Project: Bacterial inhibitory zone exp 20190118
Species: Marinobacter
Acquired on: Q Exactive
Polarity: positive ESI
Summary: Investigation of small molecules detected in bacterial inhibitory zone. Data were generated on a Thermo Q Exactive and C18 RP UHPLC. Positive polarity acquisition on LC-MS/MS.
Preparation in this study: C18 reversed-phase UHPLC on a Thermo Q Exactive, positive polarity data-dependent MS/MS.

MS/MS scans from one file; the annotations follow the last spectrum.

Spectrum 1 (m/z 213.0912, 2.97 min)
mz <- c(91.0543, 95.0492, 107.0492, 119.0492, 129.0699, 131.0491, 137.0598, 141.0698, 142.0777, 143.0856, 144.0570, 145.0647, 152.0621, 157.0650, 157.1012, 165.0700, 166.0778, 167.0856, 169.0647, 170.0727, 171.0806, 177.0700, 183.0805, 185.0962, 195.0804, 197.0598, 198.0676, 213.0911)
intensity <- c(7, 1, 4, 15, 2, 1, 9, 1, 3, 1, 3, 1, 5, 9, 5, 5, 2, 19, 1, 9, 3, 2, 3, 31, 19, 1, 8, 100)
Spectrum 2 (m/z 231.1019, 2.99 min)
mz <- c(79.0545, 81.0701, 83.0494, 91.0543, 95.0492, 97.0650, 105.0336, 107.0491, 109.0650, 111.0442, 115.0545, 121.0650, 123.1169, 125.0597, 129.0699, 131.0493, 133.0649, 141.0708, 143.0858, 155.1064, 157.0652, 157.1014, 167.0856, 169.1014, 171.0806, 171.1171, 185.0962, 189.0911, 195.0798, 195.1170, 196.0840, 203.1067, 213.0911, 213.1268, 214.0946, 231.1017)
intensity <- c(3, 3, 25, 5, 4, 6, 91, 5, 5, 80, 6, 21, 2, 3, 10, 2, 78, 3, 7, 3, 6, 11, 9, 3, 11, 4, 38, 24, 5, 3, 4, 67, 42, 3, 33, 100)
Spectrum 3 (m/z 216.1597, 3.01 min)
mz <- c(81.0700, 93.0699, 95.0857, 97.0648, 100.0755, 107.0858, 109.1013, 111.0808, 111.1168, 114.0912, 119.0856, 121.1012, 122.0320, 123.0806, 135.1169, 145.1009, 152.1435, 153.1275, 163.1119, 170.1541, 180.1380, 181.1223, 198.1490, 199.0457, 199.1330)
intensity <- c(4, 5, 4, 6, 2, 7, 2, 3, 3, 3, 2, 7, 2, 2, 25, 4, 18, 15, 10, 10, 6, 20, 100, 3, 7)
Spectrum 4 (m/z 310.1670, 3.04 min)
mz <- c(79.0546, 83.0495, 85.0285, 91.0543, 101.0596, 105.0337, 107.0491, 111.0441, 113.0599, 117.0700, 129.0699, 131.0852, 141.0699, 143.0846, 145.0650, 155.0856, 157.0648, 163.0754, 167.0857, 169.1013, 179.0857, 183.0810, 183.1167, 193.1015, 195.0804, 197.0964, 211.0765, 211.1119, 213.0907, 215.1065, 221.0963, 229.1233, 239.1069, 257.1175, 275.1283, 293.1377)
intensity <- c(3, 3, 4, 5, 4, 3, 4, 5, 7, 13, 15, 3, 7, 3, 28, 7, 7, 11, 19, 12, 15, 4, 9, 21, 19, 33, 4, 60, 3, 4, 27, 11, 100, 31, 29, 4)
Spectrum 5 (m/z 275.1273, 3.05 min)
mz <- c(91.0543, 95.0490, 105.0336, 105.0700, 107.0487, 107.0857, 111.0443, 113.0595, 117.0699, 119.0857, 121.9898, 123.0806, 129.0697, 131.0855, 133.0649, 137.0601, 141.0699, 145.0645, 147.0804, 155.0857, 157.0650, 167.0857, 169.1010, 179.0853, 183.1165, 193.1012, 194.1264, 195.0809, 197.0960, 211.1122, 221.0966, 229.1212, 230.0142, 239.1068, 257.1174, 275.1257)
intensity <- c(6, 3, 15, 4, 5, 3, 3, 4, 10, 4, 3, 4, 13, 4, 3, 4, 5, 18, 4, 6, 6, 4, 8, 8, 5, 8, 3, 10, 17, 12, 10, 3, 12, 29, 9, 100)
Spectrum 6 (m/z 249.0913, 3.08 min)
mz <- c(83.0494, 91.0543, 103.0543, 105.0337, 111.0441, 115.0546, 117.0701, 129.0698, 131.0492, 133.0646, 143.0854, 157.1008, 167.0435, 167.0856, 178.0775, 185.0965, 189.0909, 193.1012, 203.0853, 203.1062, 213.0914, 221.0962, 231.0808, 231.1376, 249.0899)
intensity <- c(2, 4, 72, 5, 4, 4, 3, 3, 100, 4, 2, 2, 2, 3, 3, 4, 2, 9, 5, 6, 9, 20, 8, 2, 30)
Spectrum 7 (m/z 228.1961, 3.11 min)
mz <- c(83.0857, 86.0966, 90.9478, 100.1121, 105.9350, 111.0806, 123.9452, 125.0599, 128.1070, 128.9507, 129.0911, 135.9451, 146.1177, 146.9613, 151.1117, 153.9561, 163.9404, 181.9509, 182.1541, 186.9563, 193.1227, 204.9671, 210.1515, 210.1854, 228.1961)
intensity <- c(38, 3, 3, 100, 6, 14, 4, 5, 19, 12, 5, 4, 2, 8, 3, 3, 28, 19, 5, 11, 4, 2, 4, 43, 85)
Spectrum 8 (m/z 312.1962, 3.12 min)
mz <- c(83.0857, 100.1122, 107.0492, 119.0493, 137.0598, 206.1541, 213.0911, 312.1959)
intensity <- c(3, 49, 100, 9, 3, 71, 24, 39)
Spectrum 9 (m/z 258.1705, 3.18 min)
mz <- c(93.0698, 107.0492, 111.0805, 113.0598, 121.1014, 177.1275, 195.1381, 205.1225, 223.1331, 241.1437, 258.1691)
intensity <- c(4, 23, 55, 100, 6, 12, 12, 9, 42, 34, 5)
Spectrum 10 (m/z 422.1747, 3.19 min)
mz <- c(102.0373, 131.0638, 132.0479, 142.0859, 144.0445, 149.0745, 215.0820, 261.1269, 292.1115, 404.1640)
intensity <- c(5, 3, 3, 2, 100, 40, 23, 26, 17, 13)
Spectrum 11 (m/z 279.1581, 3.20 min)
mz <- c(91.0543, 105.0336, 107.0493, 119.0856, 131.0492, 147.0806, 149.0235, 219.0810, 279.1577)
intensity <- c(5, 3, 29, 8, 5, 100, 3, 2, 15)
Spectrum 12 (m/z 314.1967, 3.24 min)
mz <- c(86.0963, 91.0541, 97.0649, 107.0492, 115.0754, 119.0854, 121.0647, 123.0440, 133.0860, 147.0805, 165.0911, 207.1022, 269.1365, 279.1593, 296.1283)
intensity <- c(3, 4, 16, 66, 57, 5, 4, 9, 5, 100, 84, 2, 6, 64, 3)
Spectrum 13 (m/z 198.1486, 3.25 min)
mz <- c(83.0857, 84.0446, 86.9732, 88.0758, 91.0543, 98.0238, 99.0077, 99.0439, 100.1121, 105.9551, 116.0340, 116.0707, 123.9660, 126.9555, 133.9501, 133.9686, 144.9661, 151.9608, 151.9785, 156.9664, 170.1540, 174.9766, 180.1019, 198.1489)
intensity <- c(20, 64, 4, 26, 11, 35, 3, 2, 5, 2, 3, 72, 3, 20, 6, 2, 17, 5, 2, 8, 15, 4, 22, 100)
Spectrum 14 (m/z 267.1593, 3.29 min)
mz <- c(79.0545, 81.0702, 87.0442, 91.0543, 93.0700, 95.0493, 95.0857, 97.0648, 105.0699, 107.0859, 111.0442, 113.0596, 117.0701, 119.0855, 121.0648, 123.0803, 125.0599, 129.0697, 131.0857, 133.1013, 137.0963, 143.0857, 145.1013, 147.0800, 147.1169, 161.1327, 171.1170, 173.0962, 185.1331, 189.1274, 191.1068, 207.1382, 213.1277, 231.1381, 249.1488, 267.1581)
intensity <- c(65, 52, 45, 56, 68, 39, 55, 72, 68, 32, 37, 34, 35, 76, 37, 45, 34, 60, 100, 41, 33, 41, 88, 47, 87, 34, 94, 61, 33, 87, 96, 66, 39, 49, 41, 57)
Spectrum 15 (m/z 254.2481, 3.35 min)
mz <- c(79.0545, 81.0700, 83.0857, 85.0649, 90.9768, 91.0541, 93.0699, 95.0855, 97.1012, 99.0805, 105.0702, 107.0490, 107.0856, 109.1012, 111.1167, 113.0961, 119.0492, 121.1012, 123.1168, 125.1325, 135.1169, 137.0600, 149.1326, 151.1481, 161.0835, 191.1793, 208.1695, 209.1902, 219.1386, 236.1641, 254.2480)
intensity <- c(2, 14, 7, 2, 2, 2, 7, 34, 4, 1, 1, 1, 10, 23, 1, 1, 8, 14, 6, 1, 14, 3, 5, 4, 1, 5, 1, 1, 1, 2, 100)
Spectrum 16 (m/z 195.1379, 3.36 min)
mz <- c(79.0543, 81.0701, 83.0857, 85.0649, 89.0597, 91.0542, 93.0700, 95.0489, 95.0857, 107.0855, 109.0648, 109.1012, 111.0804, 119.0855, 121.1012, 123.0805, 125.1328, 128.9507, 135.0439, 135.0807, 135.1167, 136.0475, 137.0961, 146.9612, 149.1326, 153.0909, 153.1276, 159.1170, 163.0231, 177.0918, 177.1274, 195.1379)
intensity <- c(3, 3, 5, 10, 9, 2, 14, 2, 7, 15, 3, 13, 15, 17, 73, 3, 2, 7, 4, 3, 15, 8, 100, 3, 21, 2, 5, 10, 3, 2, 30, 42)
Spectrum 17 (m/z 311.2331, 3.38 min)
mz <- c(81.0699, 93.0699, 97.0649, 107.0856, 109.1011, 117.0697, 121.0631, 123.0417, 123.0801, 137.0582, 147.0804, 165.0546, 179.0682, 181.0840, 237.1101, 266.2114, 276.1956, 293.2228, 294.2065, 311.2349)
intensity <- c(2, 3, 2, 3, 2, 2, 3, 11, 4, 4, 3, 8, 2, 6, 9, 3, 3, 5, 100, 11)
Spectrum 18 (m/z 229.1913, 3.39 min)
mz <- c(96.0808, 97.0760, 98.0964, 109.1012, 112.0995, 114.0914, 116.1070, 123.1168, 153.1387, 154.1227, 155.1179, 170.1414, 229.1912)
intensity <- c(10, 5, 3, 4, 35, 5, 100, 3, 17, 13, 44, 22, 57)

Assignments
1 (213.0912): The ion is C14H13O2+.
Peaks: m/z 91.0543 C7H7+; m/z 95.0492 C6H7O+; m/z 107.0492 C7H7O+; m/z 119.0492 C8H7O+; m/z 129.0699 C10H9+; m/z 137.0598 C8H9O2+; m/z 142.0777 C11H10+•; m/z 145.0647 C10H9O+; m/z 152.0621 C12H8+•; m/z 157.0650 C11H9O+; m/z 157.1012 C12H13+; m/z 165.0700 C13H9+; m/z 167.0856 C13H11+; m/z 170.0727 C12H10O+•; m/z 171.0806 C12H11O+; m/z 177.0700 C14H9+; m/z 183.0805 C13H11O+; m/z 185.0962 C13H13O+; m/z 195.0804 C14H11O+; m/z 198.0676 C13H10O2+•; m/z 213.0911 precursor
2 (231.1019): The ion is C14H15O3+. Estimated probability 1.00.
Peaks: m/z 83.0494 C5H7O+; m/z 91.0543 C7H7+; m/z 95.0492 C6H7O+; m/z 97.0650 C6H9O+; m/z 105.0336 C7H5O+; m/z 107.0491 C7H7O+; m/z 109.0650 C7H9O+; m/z 111.0442 C6H7O2+; m/z 115.0545 C9H7+; m/z 121.0650 C8H9O+; m/z 129.0699 C10H9+; m/z 133.0649 C9H9O+; m/z 143.0858 C11H11+; m/z 157.0652 C11H9O+; m/z 157.1014 C12H13+; m/z 167.0856 C13H11+; m/z 171.0806 C12H11O+; m/z 185.0962 C13H13O+; m/z 189.0911 C12H13O2+; m/z 195.0798 C14H11O+; m/z 203.1067 C13H15O2+; m/z 213.0911 C14H13O2+; m/z 231.1017 precursor
3 (216.1597): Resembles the [M+H]+ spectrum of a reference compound (CCCC(C)CC(CN)CC(=O)O, m/z 188.1645); the precursor differs by +CO. Formula C11H21NO3, [M+H]+. The formula is firmer than the structure.
Peaks: m/z 81.0700 C6H9+; m/z 93.0699 C7H9+; m/z 95.0857 C7H11+; m/z 97.0648 C6H9O+; m/z 100.0755 C5H10NO+; m/z 107.0858 C8H11+; m/z 109.1013 C8H13+; m/z 111.0808 C7H11O+; m/z 111.1168 C8H15+; m/z 123.0806 C8H11O+; m/z 135.1169 C10H15+; m/z 152.1435 C10H18N+; m/z 153.1275 C10H17O+; m/z 163.1119 C11H15O+; m/z 170.1541 C10H20NO+; m/z 180.1380 C11H18NO+; m/z 181.1223 C11H17O2+; m/z 198.1490 C11H20NO2+; m/z 199.1330 C11H19O3+
4 (310.1670): Likely formula C16H20O5 ([M+NH4]+, ion C16H24NO5+). Estimated probability 0.91.
Peaks: m/z 91.0543 C7H7+; m/z 107.0491 C7H7O+; m/z 111.0441 C6H7O2+; m/z 113.0599 C6H9O2+; m/z 117.0700 C9H9+; m/z 129.0699 C10H9+; m/z 141.0699 C11H9+; m/z 145.0650 C10H9O+; m/z 155.0856 C12H11+; m/z 157.0648 C11H9O+; m/z 163.0754 C10H11O2+; m/z 167.0857 C13H11+; m/z 169.1013 C13H13+; m/z 179.0857 C14H11+; m/z 183.0810 C13H11O+; m/z 183.1167 C14H15+; m/z 193.1015 C15H13+; m/z 195.0804 C14H11O+; m/z 197.0964 C14H13O+; m/z 211.1119 C15H15O+; m/z 221.0963 C16H13O+; m/z 229.1233 C15H17O2+; m/z 239.1069 C16H15O2+; m/z 257.1175 C16H17O3+; m/z 275.1283 C16H19O4+; m/z 293.1377 C16H21O5+
5 (275.1273): The ion is C16H19O4+. Estimated probability 1.00. May be an in-source fragment of 4.
Peaks: m/z 91.0543 C7H7+; m/z 95.0490 C6H7O+; m/z 105.0336 C7H5O+; m/z 105.0700 C8H9+; m/z 107.0487 C7H7O+; m/z 107.0857 C8H11+; m/z 111.0443 C6H7O2+; m/z 113.0595 C6H9O2+; m/z 117.0699 C9H9+; m/z 119.0857 C9H11+; m/z 123.0806 C8H11O+; m/z 129.0697 C10H9+; m/z 131.0855 C10H11+; m/z 133.0649 C9H9O+; m/z 137.0601 C8H9O2+; m/z 141.0699 C11H9+; m/z 145.0645 C10H9O+; m/z 147.0804 C10H11O+; m/z 155.0857 C12H11+; m/z 157.0650 C11H9O+; m/z 167.0857 C13H11+; m/z 169.1010 C13H13+; m/z 179.0853 C14H11+; m/z 183.1165 C14H15+; m/z 193.1012 C15H13+; m/z 195.0809 C14H11O+; m/z 197.0960 C14H13O+; m/z 211.1122 C15H15O+; m/z 221.0966 C16H13O+; m/z 229.1212 C15H17O2+; m/z 239.1068 C16H15O2+; m/z 257.1174 C16H17O3+; m/z 275.1257 precursor
6 (249.0913): The ion is C17H13O2+.
Peaks: m/z 103.0543 C8H7+; m/z 105.0337 C7H5O+; m/z 111.0441 C6H7O2+; m/z 115.0546 C9H7+; m/z 131.0492 C9H7O+; m/z 133.0646 C9H9O+; m/z 193.1012 C15H13+; m/z 203.0853 C16H11+; m/z 221.0962 C16H13O+; m/z 231.0808 C17H11O+; m/z 249.0899 precursor
7 (228.1961): Likely formula C13H25NO2 ([M+H]+, ion C13H26NO2+). Estimated probability 0.95.
Peaks: m/z 83.0857 C6H11+; m/z 100.1121 C6H14N+; m/z 111.0806 C7H11O+; m/z 125.0599 C7H9O2+; m/z 128.1070 C7H14NO+; m/z 129.0911 C7H13O2+; m/z 182.1541 C11H20NO+; m/z 210.1854 C13H24NO+; m/z 228.1961 precursor
8 (312.1962): Likely formula C20H25NO2 ([M+H]+, ion C20H26NO2+). Estimated probability 0.92.
Peaks: m/z 100.1122 C6H14N+; m/z 107.0492 C7H7O+; m/z 119.0493 C8H7O+; m/z 206.1541 C13H20NO+; m/z 213.0911 C14H13O2+; m/z 312.1959 precursor
9 (258.1705): The ion is C13H24NO4+. Estimated probability 1.00.
Peaks: m/z 107.0492 C7H7O+; m/z 111.0805 C7H11O+; m/z 113.0598 C6H9O2+; m/z 121.1014 C9H13+; m/z 177.1275 C12H17O+; m/z 195.1381 C12H19O2+; m/z 205.1225 C13H17O2+; m/z 223.1331 C13H19O3+; m/z 241.1437 C13H21O4+; m/z 258.1691 precursor
10 (422.1747): Likely formula C20H27N3O5S ([M+H]+, ion C20H28N3O5S+).
Ranked candidates for C20H27N3O5S [M+H]+: CC(C)(CO)C(O)C(=O)NCCC(=O)NCCSC(=O)c1c[nH]c2ccccc12 (in silico) 19%; none of these 81%
Peaks: m/z 102.0373 C4H8NS+; m/z 144.0445 C9H6NO+; m/z 149.0745 C5H13N2OS+; m/z 215.0820 C12H11N2O2+; m/z 292.1115 C14H18N3O2S+; m/z 404.1640 C20H26N3O4S+
11 (279.1581): The ion is C16H23O4+. Estimated probability 1.00.
Peaks: m/z 91.0543 C7H7+; m/z 107.0493 C7H7O+; m/z 119.0856 C9H11+; m/z 131.0492 C9H7O+; m/z 147.0806 C10H11O+; m/z 279.1577 precursor
12 (314.1967): Likely formula C16H24O5 ([M+NH4]+, ion C16H28NO5+). Estimated probability 0.99.
Peaks: m/z 97.0649 C6H9O+; m/z 107.0492 C7H7O+; m/z 115.0754 C6H11O2+; m/z 119.0854 C9H11+; m/z 123.0440 C7H7O2+; m/z 133.0860 C6H13O3+; m/z 147.0805 C10H11O+; m/z 165.0911 C10H13O2+; m/z 279.1593 C16H23O4+
13 (198.1486): The ion is C11H20NO2+.
Peaks: m/z 83.0857 C6H11+; m/z 84.0446 C4H6NO+; m/z 88.0758 C4H10NO+; m/z 91.0543 C7H7+; m/z 98.0238 C4H4NO2+; m/z 100.1121 C6H14N+; m/z 116.0707 C5H10NO2+; m/z 170.1540 C10H20NO+; m/z 198.1489 precursor
14 (267.1593): Tentative composition C15H23O4+. Estimated probability 0.80.
Peaks: m/z 79.0545 C6H7+; m/z 81.0702 C6H9+; m/z 87.0442 C4H7O2+; m/z 91.0543 C7H7+; m/z 93.0700 C7H9+; m/z 95.0493 C6H7O+; m/z 95.0857 C7H11+; m/z 97.0648 C6H9O+; m/z 105.0699 C8H9+; m/z 107.0859 C8H11+; m/z 111.0442 C6H7O2+; m/z 113.0596 C6H9O2+; m/z 117.0701 C9H9+; m/z 119.0855 C9H11+; m/z 121.0648 C8H9O+; m/z 123.0803 C8H11O+; m/z 125.0599 C7H9O2+; m/z 129.0697 C10H9+; m/z 131.0857 C10H11+; m/z 133.1013 C10H13+; m/z 137.0963 C9H13O+; m/z 143.0857 C11H11+; m/z 145.1013 C11H13+; m/z 147.0800 C10H11O+; m/z 147.1169 C11H15+; m/z 161.1327 C12H17+; m/z 171.1170 C13H15+; m/z 173.0962 C12H13O+; m/z 185.1331 C14H17+; m/z 189.1274 C13H17O+; m/z 191.1068 C12H15O2+; m/z 207.1382 C13H19O2+; m/z 213.1277 C15H17O+; m/z 231.1381 C15H19O2+; m/z 249.1488 C15H21O3+; m/z 267.1581 precursor
15 (254.2481): The ion is C16H32NO+. Estimated probability 0.99.
Ranked candidates for C16H28O [M+NH4]+: 3-methoxy-3,7,11-trimethyldodeca-1,6,10-triene, C=CC(C)(CCC=C(C)CCC=C(C)C)OC 19%; 1-methoxy-3,7,11-trimethyldodeca-2,6,10-triene, COCC=C(C)CCC=C(C)CCC=C(C)C 5%; none of these 76%
Peaks: m/z 79.0545 C6H7+; m/z 81.0700 C6H9+; m/z 83.0857 C6H11+; m/z 85.0649 C5H9O+; m/z 91.0541 C7H7+; m/z 93.0699 C7H9+; m/z 95.0855 C7H11+; m/z 97.1012 C7H13+; m/z 99.0805 C6H11O+; m/z 107.0856 C8H11+; m/z 109.1012 C8H13+; m/z 113.0961 C7H13O+; m/z 121.1012 C9H13+; m/z 123.1168 C9H15+; m/z 135.1169 C10H15+; m/z 151.1481 C11H19+; m/z 191.1793 C14H23+; m/z 254.2480 precursor
16 (195.1379): The ion is C12H19O2+.
Peaks: m/z 83.0857 C6H11+; m/z 85.0649 C5H9O+; m/z 93.0700 C7H9+; m/z 95.0857 C7H11+; m/z 107.0855 C8H11+; m/z 109.1012 C8H13+; m/z 111.0804 C7H11O+; m/z 119.0855 C9H11+; m/z 121.1012 C9H13+; m/z 135.1167 C10H15+; m/z 137.0961 C9H13O+; m/z 149.1326 C11H17+; m/z 153.1276 C10H17O+; m/z 159.1170 C12H15+; m/z 177.1274 C12H17O+; m/z 195.1379 precursor
17 (311.2331): Formula C17H30N2O3 ([M+H]+), rings plus double bonds: 4. No structure assigned.
Peaks: m/z 165.0546 C9H9O3+; m/z 293.2228 C17H29N2O2+; m/z 294.2065 C17H28NO3+; m/z 311.2349 precursor
18 (229.1913): The ion is C12H25N2O2+. Estimated probability 0.95.
Peaks: m/z 96.0808 C6H10N+; m/z 97.0760 C5H9N2+; m/z 114.0914 C6H12NO+; m/z 116.1070 C6H14NO+; m/z 153.1387 C9H17N2+; m/z 154.1227 C9H16NO+; m/z 155.1179 C8H15N2O+; m/z 229.1912 precursor
